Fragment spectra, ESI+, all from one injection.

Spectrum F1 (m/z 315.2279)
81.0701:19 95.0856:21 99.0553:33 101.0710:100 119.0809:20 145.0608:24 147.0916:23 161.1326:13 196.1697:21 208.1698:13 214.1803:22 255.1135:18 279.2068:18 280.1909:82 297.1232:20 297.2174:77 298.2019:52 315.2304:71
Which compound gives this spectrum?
No annotation. Observed at 410 s.

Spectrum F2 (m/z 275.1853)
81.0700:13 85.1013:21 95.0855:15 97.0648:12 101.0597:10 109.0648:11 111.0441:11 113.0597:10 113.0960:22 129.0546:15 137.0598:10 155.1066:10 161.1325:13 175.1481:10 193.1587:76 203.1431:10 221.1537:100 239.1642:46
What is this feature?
Likely formula C14H26O5 ([M+H]+, ion C14H27O5+). Estimated probability 0.99. Observed at 399 s.
Peak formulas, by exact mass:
  239.1642 C14H23O3+ loss of 2 H2O
  221.1537 C14H21O2+ loss of 3 H2O
  203.1431 C14H19O+ loss of H8O4
  193.1587 C13H21O+ loss of CH6O4
  175.1481 C13H19+
  161.1325 C12H17+
  155.1066 C9H15O2+
  137.0598 C8H9O2+
  129.0546 C6H9O3+
  113.0960 C7H13O+
  113.0597 C6H9O2+
  111.0441 C6H7O2+
  109.0648 C7H9O+
  101.0597 C5H9O2+
  97.0648 C6H9O+
  95.0855 C7H11+
  85.1013 C6H13+
  81.0700 C6H9+

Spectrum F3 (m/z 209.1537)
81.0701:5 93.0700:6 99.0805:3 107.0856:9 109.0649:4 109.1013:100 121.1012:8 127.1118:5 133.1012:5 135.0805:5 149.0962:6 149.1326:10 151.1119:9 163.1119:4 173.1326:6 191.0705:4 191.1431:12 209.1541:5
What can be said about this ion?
The ion is C13H21O2+. Estimated probability 1.00. Observed at 409 s.
Peak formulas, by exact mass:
  209.1541 C13H21O2+ precursor
  191.1431 C13H19O+ loss of H2O
  173.1326 C13H17+ loss of 2 H2O
  163.1119 C11H15O+ loss of C2H6O
  151.1119 C10H15O+ loss of C3H6O
  149.1326 C11H17+ loss of C2H4O2
  149.0962 C10H13O+ loss of C3H8O
  135.0805 C9H11O+ loss of C4H10O
  133.1012 C10H13+ loss of C3H8O2
  127.1118 C8H15O+ loss of C5H6O
  121.1012 C9H13+ loss of C4H8O2
  109.1013 C8H13+
  107.0856 C8H11+
  93.0700 C7H9+
  81.0701 C6H9+

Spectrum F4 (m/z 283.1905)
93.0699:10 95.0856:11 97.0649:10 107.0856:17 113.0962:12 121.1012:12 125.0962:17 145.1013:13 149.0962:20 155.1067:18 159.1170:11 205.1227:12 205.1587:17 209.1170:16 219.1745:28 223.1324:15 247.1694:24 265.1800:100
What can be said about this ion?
Likely formula C16H26O4 ([M+H]+, ion C16H27O4+). Estimated probability 0.94. Observed at 410 s.
Peak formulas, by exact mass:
  265.1800 C16H25O3+ loss of H2O
  247.1694 C16H23O2+ loss of 2 H2O
  223.1324 C13H19O3+ loss of C3H8O
  219.1745 C15H23O+ loss of CH2O2 + H2O
  209.1170 C12H17O3+ loss of C4H10O
  205.1587 C14H21O+ loss of C2H6O3
  205.1227 C13H17O2+ loss of C3H10O2
  155.1067 C9H15O2+
  149.0962 C10H13O+
  145.1013 C11H13+
  125.0962 C8H13O+
  121.1012 C9H13+
  113.0962 C7H13O+
  107.0856 C8H11+
  97.0649 C6H9O+
  95.0856 C7H11+
  93.0699 C7H9+

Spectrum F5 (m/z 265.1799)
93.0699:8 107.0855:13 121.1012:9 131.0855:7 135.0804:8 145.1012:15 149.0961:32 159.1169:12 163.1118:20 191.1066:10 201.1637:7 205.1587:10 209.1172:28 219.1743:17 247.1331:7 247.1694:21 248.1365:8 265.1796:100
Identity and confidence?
The ion is C16H25O3+. Estimated probability 1.00. Observed at 404 s.
Peak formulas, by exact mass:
  265.1796 C16H25O3+ precursor
  247.1694 C16H23O2+ loss of H2O
  219.1743 C15H23O+ loss of CH2O2
  209.1172 C12H17O3+ loss of C4H8
  205.1587 C14H21O+ loss of C2H4O2
  201.1637 C15H21+ loss of CH2O2 + H2O
  191.1066 C12H15O2+ loss of C4H10O
  163.1118 C11H15O+
  159.1169 C12H15+
  149.0961 C10H13O+
  145.1012 C11H13+
  135.0804 C9H11O+
  131.0855 C10H11+
  121.1012 C9H13+
  107.0855 C8H11+
  93.0699 C7H9+

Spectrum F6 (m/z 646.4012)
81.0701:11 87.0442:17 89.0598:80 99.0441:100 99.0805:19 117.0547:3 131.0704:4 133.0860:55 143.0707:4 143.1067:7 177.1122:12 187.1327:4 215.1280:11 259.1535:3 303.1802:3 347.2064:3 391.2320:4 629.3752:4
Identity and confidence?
Likely formula C29H56O14 ([M+NH4]+, ion C29H60NO14+). Class: Carboxylic acids and derivatives. Estimated probability 0.98. Observed at 413 s.
Peak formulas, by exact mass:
  215.1280 C11H19O4+
  177.1122 C8H17O4+
  143.1067 C8H15O2+
  133.0860 C6H13O3+
  99.0805 C6H11O+
  99.0441 C5H7O2+
  89.0598 C4H9O2+
  87.0442 C4H7O2+
  81.0701 C6H9+
Structure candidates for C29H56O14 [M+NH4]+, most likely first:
  0.21 C#CCOCCOCCOCCOCCOCCOCCOCCOCCOCCOCCOCCOCCOCCO
  0.79 something else

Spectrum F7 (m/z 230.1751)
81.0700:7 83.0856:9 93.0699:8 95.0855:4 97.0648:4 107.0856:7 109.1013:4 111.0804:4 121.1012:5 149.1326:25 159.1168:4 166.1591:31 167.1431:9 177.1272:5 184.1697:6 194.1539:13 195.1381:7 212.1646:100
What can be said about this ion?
Likely formula C12H23NO3 ([M+H]+, ion C12H24NO3+). Class: Fatty Acyls. Estimated probability 0.98. Observed at 402 s.
Peak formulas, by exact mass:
  212.1646 C12H22NO2+ loss of H2O
  195.1381 C12H19O2+ loss of H2O + NH3
  194.1539 C12H20NO+ loss of 2 H2O
  184.1697 C11H22NO+ loss of CH2O2
  177.1272 C12H17O+ loss of 2 H2O + NH3
  167.1431 C11H19O+ loss of CH5NO2
  166.1591 C11H20N+ loss of CH2O2 + H2O
  159.1168 C12H15+ loss of H9NO3
  149.1326 C11H17+ loss of CH7NO3
  121.1012 C9H13+
  107.0856 C8H11+
  97.0648 C6H9O+
  95.0855 C7H11+
  93.0699 C7H9+
  83.0856 C6H11+
  81.0700 C6H9+
Structure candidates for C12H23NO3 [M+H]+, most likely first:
  0.21 12-amino-12-oxododecanoic acid, NC(=O)CCCCCCCCCCC(=O)O (in silico)
  0.79 something else

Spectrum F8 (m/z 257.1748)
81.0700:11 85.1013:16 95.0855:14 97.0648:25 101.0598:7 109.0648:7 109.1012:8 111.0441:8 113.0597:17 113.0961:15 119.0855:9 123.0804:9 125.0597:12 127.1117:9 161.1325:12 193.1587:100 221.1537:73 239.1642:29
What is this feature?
The ion is C14H25O4+. Estimated probability 1.00. Observed at 399 s.
Peak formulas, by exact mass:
  239.1642 C14H23O3+ loss of H2O
  221.1537 C14H21O2+ loss of 2 H2O
  193.1587 C13H21O+ loss of CH2O2 + H2O
  161.1325 C12H17+ loss of C2H8O4
  127.1117 C8H15O+
  125.0597 C7H9O2+
  123.0804 C8H11O+
  119.0855 C9H11+
  113.0961 C7H13O+
  113.0597 C6H9O2+
  111.0441 C6H7O2+
  109.1012 C8H13+
  109.0648 C7H9O+
  101.0598 C5H9O2+
  97.0648 C6H9O+
  95.0855 C7H11+
  85.1013 C6H13+
  81.0700 C6H9+

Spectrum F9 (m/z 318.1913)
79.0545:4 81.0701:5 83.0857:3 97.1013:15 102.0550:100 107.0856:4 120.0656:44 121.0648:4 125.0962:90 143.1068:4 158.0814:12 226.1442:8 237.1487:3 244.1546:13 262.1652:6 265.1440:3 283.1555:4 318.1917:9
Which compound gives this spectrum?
The ion is C15H28NO6+. Estimated probability 1.00. Observed at 395 s.
Peak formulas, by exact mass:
  318.1917 C15H28NO6+ precursor
  262.1652 C12H24NO5+ loss of C3H4O
  244.1546 C12H22NO4+ loss of C3H6O2
  226.1442 C12H20NO3+ loss of C3H8O3
  158.0814 C7H12NO3+
  143.1068 C8H15O2+
  125.0962 C8H13O+
  107.0856 C8H11+
  97.1013 C7H13+
  81.0701 C6H9+

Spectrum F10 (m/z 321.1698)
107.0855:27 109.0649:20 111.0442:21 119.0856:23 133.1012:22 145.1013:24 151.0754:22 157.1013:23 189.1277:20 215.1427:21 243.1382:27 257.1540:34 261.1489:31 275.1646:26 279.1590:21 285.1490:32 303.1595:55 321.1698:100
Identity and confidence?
The ion is C18H25O5+. Estimated probability 1.00. Observed at 402 s.
Peak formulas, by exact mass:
  321.1698 C18H25O5+ precursor
  303.1595 C18H23O4+ loss of H2O
  285.1490 C18H21O3+ loss of 2 H2O
  279.1590 C16H23O4+ loss of C2H2O
  275.1646 C17H23O3+ loss of CH2O2
  261.1489 C16H21O3+ loss of C2H4O2
  257.1540 C17H21O2+ loss of CH2O2 + H2O
  243.1382 C16H19O2+ loss of C2H6O3
  215.1427 C15H19O+
  189.1277 C13H17O+
  157.1013 C12H13+
  151.0754 C9H11O2+
  145.1013 C11H13+
  133.1012 C10H13+
  119.0856 C9H11+
  111.0442 C6H7O2+
  109.0649 C7H9O+
  107.0855 C8H11+

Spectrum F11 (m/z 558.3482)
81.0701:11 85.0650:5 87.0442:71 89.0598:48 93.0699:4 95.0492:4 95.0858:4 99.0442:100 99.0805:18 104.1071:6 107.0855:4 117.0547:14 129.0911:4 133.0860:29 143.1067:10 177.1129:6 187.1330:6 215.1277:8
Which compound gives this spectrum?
Likely formula C25H48O12 ([M+NH4]+, ion C25H52NO12+). Estimated probability 0.94. Observed at 407 s.
Peak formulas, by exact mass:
  215.1277 C11H19O4+
  187.1330 C10H19O3+
  177.1129 C8H17O4+
  143.1067 C8H15O2+
  133.0860 C6H13O3+
  129.0911 C7H13O2+
  117.0547 C5H9O3+
  99.0805 C6H11O+
  99.0442 C5H7O2+
  95.0858 C7H11+
  89.0598 C4H9O2+
  87.0442 C4H7O2+
  85.0650 C5H9O+
  81.0701 C6H9+

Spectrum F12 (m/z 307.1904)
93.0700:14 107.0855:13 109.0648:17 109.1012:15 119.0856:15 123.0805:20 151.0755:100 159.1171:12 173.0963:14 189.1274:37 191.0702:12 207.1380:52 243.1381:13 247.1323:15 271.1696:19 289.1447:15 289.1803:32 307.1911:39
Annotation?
The ion is C18H27O4+. Estimated probability 1.00. Observed at 405 s.
Peak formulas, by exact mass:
  307.1911 C18H27O4+ precursor
  289.1803 C18H25O3+ loss of H2O
  271.1696 C18H23O2+ loss of 2 H2O
  247.1323 C15H19O3+ loss of C3H8O
  243.1381 C16H19O2+ loss of C2H8O2
  207.1380 C13H19O2+
  191.0702 C11H11O3+
  189.1274 C13H17O+
  173.0963 C12H13O+
  159.1171 C12H15+
  151.0755 C9H11O2+
  123.0805 C8H11O+
  119.0856 C9H11+
  109.1012 C8H13+
  109.0648 C7H9O+
  107.0855 C8H11+
  93.0700 C7H9+

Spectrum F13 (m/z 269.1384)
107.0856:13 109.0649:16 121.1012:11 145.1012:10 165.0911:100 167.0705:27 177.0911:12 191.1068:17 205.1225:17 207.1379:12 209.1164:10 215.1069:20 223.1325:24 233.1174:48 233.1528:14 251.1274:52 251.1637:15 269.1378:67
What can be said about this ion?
The ion is C14H21O5+. Estimated probability 1.00. Observed at 402 s.
Peak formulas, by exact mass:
  269.1378 C14H21O5+ precursor
  251.1274 C14H19O4+ loss of H2O
  233.1174 C14H17O3+ loss of 2 H2O
  223.1325 C13H19O3+ loss of CH2O2
  215.1069 C14H15O2+ loss of 3 H2O
  209.1164 C12H17O3+ loss of C2H4O2
  207.1379 C13H19O2+ loss of CH2O3
  205.1225 C13H17O2+ loss of CH2O2 + H2O
  191.1068 C12H15O2+ loss of C2H6O3
  177.0911 C11H13O2+ loss of C3H8O3
  167.0705 C9H11O3+
  165.0911 C10H13O2+
  145.1012 C11H13+
  121.1012 C9H13+
  109.0649 C7H9O+
  107.0856 C8H11+

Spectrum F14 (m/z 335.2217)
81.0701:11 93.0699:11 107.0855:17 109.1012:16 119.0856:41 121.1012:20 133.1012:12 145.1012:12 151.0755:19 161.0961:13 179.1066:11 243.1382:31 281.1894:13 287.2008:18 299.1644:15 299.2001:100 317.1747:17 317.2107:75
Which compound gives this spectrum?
Likely formula C20H30O4 ([M+H]+, ion C20H31O4+). Estimated probability 0.84. Observed at 406 s.
Peak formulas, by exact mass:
  317.2107 C20H29O3+ loss of H2O
  299.2001 C20H27O2+ loss of 2 H2O
  287.2008 C19H27O2+ loss of CH4O2
  281.1894 C20H25O+ loss of 3 H2O
  179.1066 C11H15O2+
  161.0961 C11H13O+
  151.0755 C9H11O2+
  145.1012 C11H13+
  133.1012 C10H13+
  121.1012 C9H13+
  119.0856 C9H11+
  109.1012 C8H13+
  107.0855 C8H11+
  93.0699 C7H9+
  81.0701 C6H9+

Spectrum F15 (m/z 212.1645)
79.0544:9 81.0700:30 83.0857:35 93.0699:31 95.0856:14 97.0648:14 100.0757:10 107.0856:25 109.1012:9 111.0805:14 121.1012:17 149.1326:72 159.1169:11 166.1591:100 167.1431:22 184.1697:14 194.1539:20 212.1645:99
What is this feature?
The ion is C12H22NO2+. Estimated probability 1.00. Observed at 400 s.
Peak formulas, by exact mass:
  212.1645 C12H22NO2+ precursor
  194.1539 C12H20NO+ loss of H2O
  184.1697 C11H22NO+ loss of CO
  167.1431 C11H19O+ loss of CH3NO
  166.1591 C11H20N+ loss of CH2O2
  159.1169 C12H15+ loss of 2 H2O + NH3
  149.1326 C11H17+ loss of CH5NO2
  121.1012 C9H13+ loss of C3H9NO2
  111.0805 C7H11O+
  109.1012 C8H13+
  107.0856 C8H11+
  100.0757 C5H10NO+
  97.0648 C6H9O+
  95.0856 C7H11+
  93.0699 C7H9+
  83.0857 C6H11+
  81.0700 C6H9+
  79.0544 C6H7+

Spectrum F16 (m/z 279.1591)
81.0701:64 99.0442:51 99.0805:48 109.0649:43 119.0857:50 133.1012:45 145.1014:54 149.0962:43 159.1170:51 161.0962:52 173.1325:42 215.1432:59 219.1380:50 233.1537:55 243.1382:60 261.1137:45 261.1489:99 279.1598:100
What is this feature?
Level 3: related to the [M+H-H2O]+ ion of artemisinin, CC1CCC2C(C)C(=O)OC3OC4(C)CCC1C32OO4, with +CH2 (+14.0157 Da). Ion formula C16H23O4+. Treat the relationship as a lead only. Observed at 397 s.
Peak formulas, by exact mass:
  279.1598 C16H23O4+ precursor
  261.1489 C16H21O3+ loss of H2O
  243.1382 C16H19O2+ loss of 2 H2O
  233.1537 C15H21O2+ loss of CH2O2
  219.1380 C14H19O2+ loss of C2H4O2
  215.1432 C15H19O+ loss of CH2O2 + H2O
  173.1325 C13H17+
  161.0962 C11H13O+
  159.1170 C12H15+
  149.0962 C10H13O+
  145.1014 C11H13+
  133.1012 C10H13+
  119.0857 C9H11+
  109.0649 C7H9O+
  81.0701 C6H9+

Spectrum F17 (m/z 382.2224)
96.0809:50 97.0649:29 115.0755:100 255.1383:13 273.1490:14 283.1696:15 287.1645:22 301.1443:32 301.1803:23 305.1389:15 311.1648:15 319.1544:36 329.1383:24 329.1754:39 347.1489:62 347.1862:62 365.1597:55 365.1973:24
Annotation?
The ion is C20H32NO6+. Estimated probability 1.00. Observed at 398 s.
Peak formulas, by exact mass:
  347.1862 C20H27O5+ loss of H2O + NH3
  329.1754 C20H25O4+ loss of 2 H2O + NH3
  319.1544 C18H23O5+ loss of C2H9NO
  311.1648 C20H23O3+ loss of H9NO3
  305.1389 C17H21O5+ loss of C3H11NO
  301.1803 C19H25O3+ loss of CH7NO3
  301.1443 C18H21O4+ loss of C2H11NO2
  287.1645 C18H23O3+ loss of C2H9NO3
  283.1696 C19H23O2+ loss of CH9NO4
  273.1490 C17H21O3+
  255.1383 C17H19O2+
  115.0755 C6H11O2+
  97.0649 C6H9O+

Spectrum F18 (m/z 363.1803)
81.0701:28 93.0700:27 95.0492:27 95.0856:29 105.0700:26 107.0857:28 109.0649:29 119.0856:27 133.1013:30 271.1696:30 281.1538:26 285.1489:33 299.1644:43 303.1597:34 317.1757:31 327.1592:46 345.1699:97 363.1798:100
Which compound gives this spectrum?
The ion is C20H27O6+. Estimated probability 1.00. Observed at 411 s.
Peak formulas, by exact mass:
  363.1798 C20H27O6+ precursor
  345.1699 C20H25O5+ loss of H2O
  327.1592 C20H23O4+ loss of 2 H2O
  317.1757 C19H25O4+ loss of CH2O2
  303.1597 C18H23O4+ loss of C2H4O2
  299.1644 C19H23O3+ loss of CH2O2 + H2O
  285.1489 C18H21O3+ loss of C2H6O3
  281.1538 C19H21O2+ loss of CH6O4
  271.1696 C18H23O2+ loss of C2H4O4
  133.1013 C10H13+
  119.0856 C9H11+
  109.0649 C7H9O+
  107.0857 C8H11+
  105.0700 C8H9+
  95.0856 C7H11+
  95.0492 C6H7O+
  93.0700 C7H9+
  81.0701 C6H9+

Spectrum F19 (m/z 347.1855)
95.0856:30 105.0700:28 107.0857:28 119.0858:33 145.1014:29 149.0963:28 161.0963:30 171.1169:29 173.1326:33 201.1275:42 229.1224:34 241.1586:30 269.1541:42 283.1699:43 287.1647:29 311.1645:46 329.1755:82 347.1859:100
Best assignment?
The ion is C20H27O5+. Estimated probability 1.00. Observed at 411 s.
Peak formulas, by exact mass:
  347.1859 C20H27O5+ precursor
  329.1755 C20H25O4+ loss of H2O
  311.1645 C20H23O3+ loss of 2 H2O
  287.1647 C18H23O3+ loss of C2H4O2
  283.1699 C19H23O2+ loss of CH2O2 + H2O
  269.1541 C18H21O2+ loss of C2H6O3
  241.1586 C17H21O+
  229.1224 C15H17O2+
  201.1275 C14H17O+
  173.1326 C13H17+
  171.1169 C13H15+
  161.0963 C11H13O+
  149.0963 C10H13O+
  145.1014 C11H13+
  119.0858 C9H11+
  107.0857 C8H11+
  105.0700 C8H9+
  95.0856 C7H11+

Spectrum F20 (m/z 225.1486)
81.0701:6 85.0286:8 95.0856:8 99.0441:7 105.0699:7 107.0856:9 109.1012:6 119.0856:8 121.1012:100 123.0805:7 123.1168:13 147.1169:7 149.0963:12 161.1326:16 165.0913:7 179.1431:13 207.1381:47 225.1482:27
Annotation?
Likely formula C13H20O3 ([M+H]+, ion C13H21O3+). Estimated probability 0.93. Observed at 405 s.
Peak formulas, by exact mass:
  225.1482 C13H21O3+ precursor
  207.1381 C13H19O2+ loss of H2O
  179.1431 C12H19O+ loss of CH2O2
  165.0913 C10H13O2+ loss of C3H8O
  161.1326 C12H17+ loss of CH2O2 + H2O
  149.0963 C10H13O+ loss of C3H8O2
  147.1169 C11H15+ loss of C2H6O3
  123.1168 C9H15+
  123.0805 C8H11O+
  121.1012 C9H13+
  119.0856 C9H11+
  109.1012 C8H13+
  107.0856 C8H11+
  105.0699 C8H9+
  99.0441 C5H7O2+
  95.0856 C7H11+
  85.0286 C4H5O2+
  81.0701 C6H9+

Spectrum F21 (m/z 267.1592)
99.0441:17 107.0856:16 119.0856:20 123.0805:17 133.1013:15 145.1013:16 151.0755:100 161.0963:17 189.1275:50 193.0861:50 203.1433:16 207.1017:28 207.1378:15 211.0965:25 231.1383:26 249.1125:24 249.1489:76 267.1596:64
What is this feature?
The ion is C15H23O4+. Estimated probability 1.00. Observed at 395 s.
Peak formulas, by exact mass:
  267.1596 C15H23O4+ precursor
  249.1489 C15H21O3+ loss of H2O
  231.1383 C15H19O2+ loss of 2 H2O
  211.0965 C11H15O4+ loss of C4H8
  207.1378 C13H19O2+ loss of C2H4O2
  207.1017 C12H15O3+ loss of C3H8O
  203.1433 C14H19O+ loss of CH2O2 + H2O
  193.0861 C11H13O3+ loss of C4H10O
  189.1275 C13H17O+ loss of C2H6O3
  161.0963 C11H13O+
  151.0755 C9H11O2+
  145.1013 C11H13+
  133.1013 C10H13+
  123.0805 C8H11O+
  119.0856 C9H11+
  107.0856 C8H11+
  99.0441 C5H7O2+

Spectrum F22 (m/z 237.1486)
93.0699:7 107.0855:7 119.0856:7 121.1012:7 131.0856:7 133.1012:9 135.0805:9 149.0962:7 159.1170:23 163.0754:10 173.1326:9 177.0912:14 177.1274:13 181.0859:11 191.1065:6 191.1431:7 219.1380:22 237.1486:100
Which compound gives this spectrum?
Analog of parthenolide (C=C1C(=O)OC2C1CCC(C)=CCCC1(C)OC21); mass difference -12.0000, -C. That gives C14H20O3 ([M+H]+). The formula is firmer than the structure. Observed at 405 s.
Peak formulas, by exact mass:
  237.1486 C14H21O3+ precursor
  219.1380 C14H19O2+ loss of H2O
  191.1431 C13H19O+ loss of CH2O2
  191.1065 C12H15O2+ loss of C2H6O
  177.1274 C12H17O+ loss of C2H4O2
  177.0912 C11H13O2+ loss of C3H8O
  173.1326 C13H17+ loss of CH2O2 + H2O
  163.0754 C10H11O2+ loss of C4H10O
  159.1170 C12H15+ loss of C2H6O3
  149.0962 C10H13O+ loss of C4H8O2
  135.0805 C9H11O+
  133.1012 C10H13+
  131.0856 C10H11+
  121.1012 C9H13+
  119.0856 C9H11+
  107.0855 C8H11+
  93.0699 C7H9+

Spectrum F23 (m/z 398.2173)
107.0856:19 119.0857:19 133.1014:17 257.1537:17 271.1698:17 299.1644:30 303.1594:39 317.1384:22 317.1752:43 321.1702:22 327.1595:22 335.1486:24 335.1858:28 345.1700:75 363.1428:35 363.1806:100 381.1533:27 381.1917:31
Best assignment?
Likely formula C20H28O7 ([M+NH4]+, ion C20H32NO7+). Estimated probability 0.96. Observed at 412 s.
Peak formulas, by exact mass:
  381.1917 C20H29O7+ loss of NH3
  363.1806 C20H27O6+ loss of H2O + NH3
  345.1700 C20H25O5+ loss of 2 H2O + NH3
  335.1858 C19H27O5+ loss of CH5NO2
  335.1486 C18H23O6+ loss of C2H9NO
  327.1595 C20H23O4+ loss of H9NO3
  321.1702 C18H25O5+ loss of C2H7NO2
  317.1752 C19H25O4+ loss of CH7NO3
  317.1384 C18H21O5+ loss of C2H11NO2
  303.1594 C18H23O4+ loss of C2H9NO3
  299.1644 C19H23O3+ loss of CH9NO4
  271.1698 C18H23O2+
  257.1537 C17H21O2+
  133.1014 C10H13+
  119.0857 C9H11+
  107.0856 C8H11+

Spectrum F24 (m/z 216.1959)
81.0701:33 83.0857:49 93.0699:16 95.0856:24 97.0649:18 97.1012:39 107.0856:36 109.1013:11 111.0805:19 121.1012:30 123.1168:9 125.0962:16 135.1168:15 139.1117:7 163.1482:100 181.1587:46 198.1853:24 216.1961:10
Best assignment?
The ion is C12H26NO2+. Estimated probability 1.00. Observed at 410 s.
Peak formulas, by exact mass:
  216.1961 C12H26NO2+ precursor
  198.1853 C12H24NO+ loss of H2O
  181.1587 C12H21O+ loss of H2O + NH3
  163.1482 C12H19+ loss of 2 H2O + NH3
  139.1117 C9H15O+ loss of C3H11NO
  135.1168 C10H15+ loss of C2H11NO2
  123.1168 C9H15+ loss of C3H11NO2
  121.1012 C9H13+ loss of C3H13NO2
  111.0805 C7H11O+
  109.1013 C8H13+
  107.0856 C8H11+
  97.1012 C7H13+
  97.0649 C6H9O+
  95.0856 C7H11+
  93.0699 C7H9+
  83.0857 C6H11+
  81.0701 C6H9+

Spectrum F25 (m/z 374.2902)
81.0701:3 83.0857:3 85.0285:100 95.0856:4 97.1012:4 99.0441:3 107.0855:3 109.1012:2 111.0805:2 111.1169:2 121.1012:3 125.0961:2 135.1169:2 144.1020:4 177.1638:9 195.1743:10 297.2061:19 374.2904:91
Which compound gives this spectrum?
acylcarnitine; CAR 13:0;O; C20H39NO5; [M+H]+. Observed at 402 s.
Peak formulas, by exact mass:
  374.2904 C20H40NO5+ precursor
  297.2061 C17H29O4+ loss of C3H11NO
  195.1743 C13H23O+
  177.1638 C13H21+
  97.1012 C7H13+
  85.0285 C4H5O2+

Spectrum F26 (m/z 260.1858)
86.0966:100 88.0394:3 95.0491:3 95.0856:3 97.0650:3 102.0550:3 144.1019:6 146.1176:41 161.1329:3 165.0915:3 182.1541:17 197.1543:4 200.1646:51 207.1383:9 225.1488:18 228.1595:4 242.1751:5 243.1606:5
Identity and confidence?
The ion is C13H26NO4+. Class: Carboxylic acids and derivatives. Estimated probability 1.00. Observed at 413 s.
Peak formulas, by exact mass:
  242.1751 C13H24NO3+ loss of H2O
  228.1595 C12H22NO3+ loss of CH4O
  225.1488 C13H21O3+ loss of H2O + NH3
  207.1383 C13H19O2+ loss of 2 H2O + NH3
  200.1646 C11H22NO2+ loss of C2H4O2
  182.1541 C11H20NO+ loss of C2H6O3
  146.1176 C7H16NO2+
  144.1019 C7H14NO2+
  86.0966 C5H12N+

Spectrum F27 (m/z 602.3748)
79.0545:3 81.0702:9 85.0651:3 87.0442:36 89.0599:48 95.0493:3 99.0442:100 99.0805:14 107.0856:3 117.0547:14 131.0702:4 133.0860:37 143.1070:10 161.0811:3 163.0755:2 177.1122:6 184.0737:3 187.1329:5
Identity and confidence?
Likely formula C27H52O13 ([M+NH4]+, ion C27H56NO13+). Estimated probability 0.97. Observed at 413 s.
Peak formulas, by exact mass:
  187.1329 C10H19O3+
  177.1122 C8H17O4+
  143.1070 C8H15O2+
  133.0860 C6H13O3+
  131.0702 C6H11O3+
  117.0547 C5H9O3+
  99.0805 C6H11O+
  99.0442 C5H7O2+
  89.0599 C4H9O2+
  87.0442 C4H7O2+
  81.0702 C6H9+

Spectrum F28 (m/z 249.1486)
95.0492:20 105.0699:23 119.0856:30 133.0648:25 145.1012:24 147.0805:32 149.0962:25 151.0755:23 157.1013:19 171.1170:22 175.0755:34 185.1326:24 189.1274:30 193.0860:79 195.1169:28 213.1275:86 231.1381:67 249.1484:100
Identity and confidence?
Likely formula C15H20O3 ([M+H]+, ion C15H21O3+). Estimated probability 0.88. Observed at 403 s.
Peak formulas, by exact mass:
  249.1484 C15H21O3+ precursor
  231.1381 C15H19O2+ loss of H2O
  213.1275 C15H17O+ loss of 2 H2O
  195.1169 C15H15+ loss of 3 H2O
  193.0860 C11H13O3+ loss of C4H8
  189.1274 C13H17O+ loss of C2H4O2
  185.1326 C14H17+ loss of CH2O2 + H2O
  175.0755 C11H11O2+ loss of C4H10O
  171.1170 C13H15+ loss of C2H6O3
  157.1013 C12H13+ loss of C3H8O3
  151.0755 C9H11O2+ loss of C6H10O
  149.0962 C10H13O+
  147.0805 C10H11O+
  145.1012 C11H13+
  133.0648 C9H9O+
  119.0856 C9H11+
  105.0699 C8H9+
  95.0492 C6H7O+

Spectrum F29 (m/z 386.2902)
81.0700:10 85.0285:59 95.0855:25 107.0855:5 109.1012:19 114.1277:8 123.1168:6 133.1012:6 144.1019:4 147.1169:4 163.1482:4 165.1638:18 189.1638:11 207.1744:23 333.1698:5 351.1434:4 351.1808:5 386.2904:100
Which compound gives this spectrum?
acylcarnitine; CAR 14:1;O; C21H39NO5; [M+H]+. Observed at 403 s.
Peak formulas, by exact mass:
  386.2904 C21H40NO5+ precursor
  207.1744 C14H23O+
  189.1638 C14H21+
  165.1638 C12H21+
  163.1482 C12H19+
  147.1169 C11H15+
  144.1019 C7H14NO2+
  133.1012 C10H13+
  123.1168 C9H15+
  114.1277 C7H16N+
  109.1012 C8H13+
  107.0855 C8H11+
  95.0855 C7H11+
  85.0285 C4H5O2+
  81.0700 C6H9+

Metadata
Source given for the study: environmental samples
Mass spectrometer: Q Exactive
Study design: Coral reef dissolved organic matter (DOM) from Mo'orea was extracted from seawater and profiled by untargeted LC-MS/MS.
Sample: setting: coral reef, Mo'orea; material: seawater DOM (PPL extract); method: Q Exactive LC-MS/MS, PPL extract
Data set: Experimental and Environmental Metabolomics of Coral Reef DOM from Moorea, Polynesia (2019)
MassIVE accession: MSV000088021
